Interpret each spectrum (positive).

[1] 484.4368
60.0812 / 0.087 = C3H10N+ | 71.0846 / 0.022 = C5H11+ | 85.0283 / 0.528 = C4H5O2+ | 86.0312 / 0.031 | 97.1006 / 0.020 | 323.3296 / 0.020 | 425.3632 / 0.064 = C26H49O4+ loss of C3H9N | 426.3660 / 0.038 | 484.4363 / 1.000 = C29H58NO4+ (precursor)
-> CAR 22:0, C29H57NO4, [M+H]+; acylcarnitine by its class-specific fragments. RT = 6.4 min

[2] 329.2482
55.0544 / 0.192 = C4H7+ | 69.0704 / 0.283 = C5H9+ | 81.0697 / 0.338 = C6H9+ | 93.0701 / 0.218 = C7H9+ | 95.0847 / 0.204 = C7H11+ | 107.0852 / 0.147 = C8H11+ | 109.1022 / 0.173 | 121.1009 / 0.133 = C9H13+ | 123.1167 / 0.197 = C9H15+ | 133.1010 / 0.281 = C10H13+ loss of C12H20O2 | 135.0802 / 0.157 = C9H11O+ loss of C13H22O | 135.1169 / 0.306 = C10H15+ loss of C12H18O2 | 147.1172 / 0.290 = C11H15+ loss of C11H18O2 | 149.0958 / 0.133 = C10H13O+ loss of C12H20O | 161.1313 / 0.205 = C12H17+ loss of C10H16O2 | 163.1487 / 0.213 = C12H19+ loss of C10H14O2 | 173.1319 / 0.362 = C13H17+ loss of C9H16O2 | 175.1466 / 0.174 | 178.1631 / 0.104 | 201.1621 / 0.122 | 311.2347 / 0.114 = C22H31O+ loss of H2O | 329.2466 / 1.000 = C22H33O2+ (precursor)
-> Ion formula C22H33O2+; adduct and structure open. (p = 1.00). RT = 6.5 min

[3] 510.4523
57.0696 / 0.021 = C4H9+ | 60.0811 / 0.085 = C3H10N+ | 71.0860 / 0.012 | 83.0841 / 0.015 | 85.0284 / 0.359 = C4H5O2+ | 85.1005 / 0.013 | 86.0319 / 0.019 | 95.0842 / 0.012 | 104.1064 / 0.052 = C5H14NO+ | 311.2189 / 0.013 | 325.2379 / 0.021 = C19H33O4+ loss of C12H27N | 353.2679 / 0.014 | 451.3775 / 0.013 | 510.4519 / 1.000 = C31H60NO4+ (precursor)
-> acylcarnitine; CAR 24:1; C31H59NO4; [M+H]+. Double-bond position and branching are not determined. RT = 6.5 min

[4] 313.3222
57.0700 / 0.753 = C4H9+ | 71.0855 / 0.497 = C5H11+ | 81.0699 / 0.058 = C6H9+ | 83.0865 / 0.055 | 85.1007 / 0.207 = C6H13+ | 125.1327 / 0.060 = C9H17+ loss of C10H24N2O | 130.1586 / 0.832 = C8H20N+ loss of C11H21NO | 131.1607 / 0.082 | 145.1023 / 0.066 | 158.1898 / 1.000 = C10H24N+ loss of C9H17NO | 169.1015 / 0.072 | 171.1133 / 0.035 | 174.9442 / 0.083 | 186.2227 / 0.130 | 187.1109 / 0.096 | 187.1711 / 0.032 | 221.2250 / 0.033 | 227.1734 / 0.085 | 238.1364 / 0.044 | 289.1479 / 0.070 | 302.0228 / 0.043 | 313.3209 / 0.724 = C19H41N2O+ (precursor)
-> Ion C19H41N2O+, likely [M+H]+ of C19H40N2O; structure open. Class: Organic carbonic acids and derivatives. (p = 0.96). RT = 6.7 min.
Possible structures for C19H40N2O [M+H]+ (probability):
  0.50 1-decyl-3-octylurea, CCCCCCCCCCNC(=O)NCCCCCCCC
  0.50 something else

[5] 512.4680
57.0704 / 0.017 = C4H9+ | 60.0817 / 0.062 | 61.0850 / 0.020 | 71.0834 / 0.016 | 85.0285 / 0.391 = C4H5O2+ | 85.1010 / 0.021 = C6H13+ | 86.0322 / 0.017 | 88.0395 / 0.014 | 97.0997 / 0.019 | 111.1151 / 0.012 | 256.2632 / 0.037 = C16H34NO+ | 264.2688 / 0.013 | 283.2635 / 0.028 = C18H35O2+ | 284.2610 / 0.018 | 285.2794 / 0.017 = C18H37O2+ | 329.2807 / 0.021 | 453.3965 / 0.032 | 454.4021 / 0.022 | 455.3944 / 0.012 | 478.4378 / 0.016 | 484.4303 / 0.015 | 512.4674 / 1.000 = C31H62NO4+ (precursor)
-> Fragments are those of a acylcarnitine. Mass fits CAR 24:0, C31H61NO4, as [M+H]+. The spectrum gives chain length, not branching or attachment site. RT = 7.3 min

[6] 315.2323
55.0542 / 1.000 = C4H7+ | 57.0701 / 0.307 = C4H9+ | 65.0386 / 0.110 = C5H5+ | 68.0593 / 0.101 | 69.0699 / 0.495 = C5H9+ | 77.0388 / 0.719 = C6H5+ | 79.0538 / 0.638 = C6H7+ | 81.0699 / 0.104 = C6H9+ | 91.0540 / 0.986 = C7H7+ | 93.0690 / 0.199 = C7H9+ | 103.0541 / 0.137 = C8H7+ | 105.0696 / 0.465 = C8H9+ | 115.0542 / 0.318 = C9H7+ | 117.0696 / 0.242 = C9H9+ loss of C12H22O2 | 119.0853 / 0.131 = C9H11+ loss of C12H20O2 | 128.0617 / 0.164 = C10H8+• | 129.0694 / 0.165 = C10H9+ loss of C11H22O2 | 130.0763 / 0.159 | 131.0835 / 0.134 | 141.0695 / 0.219 = C11H9+ loss of C10H22O2 | 142.0751 / 0.160 | 143.0841 / 0.101
-> Ion C21H31O2+, likely [M+H]+ of C21H30O2; structure open. (p = 0.84). RT = 7.4 min

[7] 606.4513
60.0809 / 0.092 = C3H10N+ | 86.0962 / 0.225 = C5H12N+ | 104.1066 / 0.629 = C5H14NO+ | 105.1104 / 0.032 | 124.9996 / 0.067 = C2H6O4P+ | 166.0614 / 0.074 | 184.0731 / 1.000 = C5H15NO4P+ | 185.0757 / 0.084
-> Fragments are those of a lysophosphatidylcholine. Mass fits LPC 24:1, C32H64NO7P, as [M+H]+. The chain is known only by its carbons and double bonds. RT = 7.4 min

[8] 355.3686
57.0703 / 0.179 = C4H9+ | 71.0860 / 0.165 = C5H11+ | 85.1005 / 0.153 = C6H13+ | 130.1582 / 0.115 = C8H20N+ | 144.1744 / 0.357 = C9H22N+ | 145.1782 / 0.079 | 172.2065 / 0.047 = C11H26N+ loss of C11H21NO | 186.2213 / 0.346 = C12H28N+ loss of C10H19NO | 187.2222 / 0.026 | 200.2374 / 0.057 = C13H30N+ loss of C9H17NO | 243.2421 / 0.014 | 320.2244 / 0.012 | 355.3683 / 1.000 = C22H47N2O+ (precursor)
-> Ion C22H47N2O+, likely [M+H]+ of C22H46N2O; structure open. (p = 0.98). RT = 8.4 min

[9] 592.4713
104.1068 / 1.000 = C5H14NO+ | 105.1106 / 0.053 | 184.0732 / 0.121 = C5H15NO4P+ | 451.4132 / 0.217 = C29H55O3+ loss of C3H12NO3P | 452.4171 / 0.120 | 592.4708 / 0.914 = C32H67NO6P+ (precursor)
-> Lipid LPC O-24:1 (C32H66NO6P, [M+H]+); chains and positions are not fixed. (p = 0.92). RT = 8.5 min

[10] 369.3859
57.0699 / 0.255 = C4H9+ | 71.0862 / 0.043 = C5H11+ | 100.0751 / 0.056 = C5H10NO+ | 130.1588 / 1.000 = C8H20N+ | 131.1620 / 0.139 | 156.1380 / 0.069 = C9H18NO+ | 158.1897 / 0.099 = C10H24N+ | 186.2208 / 0.102 = C12H28N+ loss of C11H21NO | 369.3846 / 0.543 = C23H49N2O+ (precursor)
-> Ion C23H49N2O+, likely [M+H]+ of C23H48N2O; structure open. (p = 0.91). RT = 9.1 min

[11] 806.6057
60.0808 / 0.121 = C3H10N+ | 69.0694 / 0.036 | 86.0965 / 0.371 = C5H12N+ | 124.9992 / 0.145 = C2H6O4P+ | 184.0734 / 1.000 = C5H15NO4P+ | 185.0760 / 0.060
-> Ion formula C47H85NO7P+; adduct and structure open. Class: Glycerophospholipids. (p = 0.99). RT = 9.6 min

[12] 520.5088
60.0441 / 0.043 = C2H6NO+ | 67.0530 / 0.038 | 79.0531 / 0.035 | 109.1002 / 0.066 = C8H13+ | 252.2696 / 0.066 | 264.2690 / 1.000 = C18H34N+ | 265.2710 / 0.214 | 266.2757 / 0.035 | 278.2856 / 0.088 | 282.2791 / 0.129 = C18H36NO+ | 283.2817 / 0.177 | 502.4974 / 0.039 | 520.5074 / 0.090 = C34H66NO2+ (precursor)
-> Lipid: Cer 18:1;O2/16:0 (C34H67NO3, [M+H-H2O]+). Double-bond positions are not determined. RT = 11.5 min

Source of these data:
Organism: Tunicata
Acquired on: 6545 Q-TOF LC/MS
Preparation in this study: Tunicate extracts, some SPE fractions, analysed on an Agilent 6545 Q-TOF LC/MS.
Method: Agilent 6545 Q-TOF LC/MS
Material: tunicate
Study: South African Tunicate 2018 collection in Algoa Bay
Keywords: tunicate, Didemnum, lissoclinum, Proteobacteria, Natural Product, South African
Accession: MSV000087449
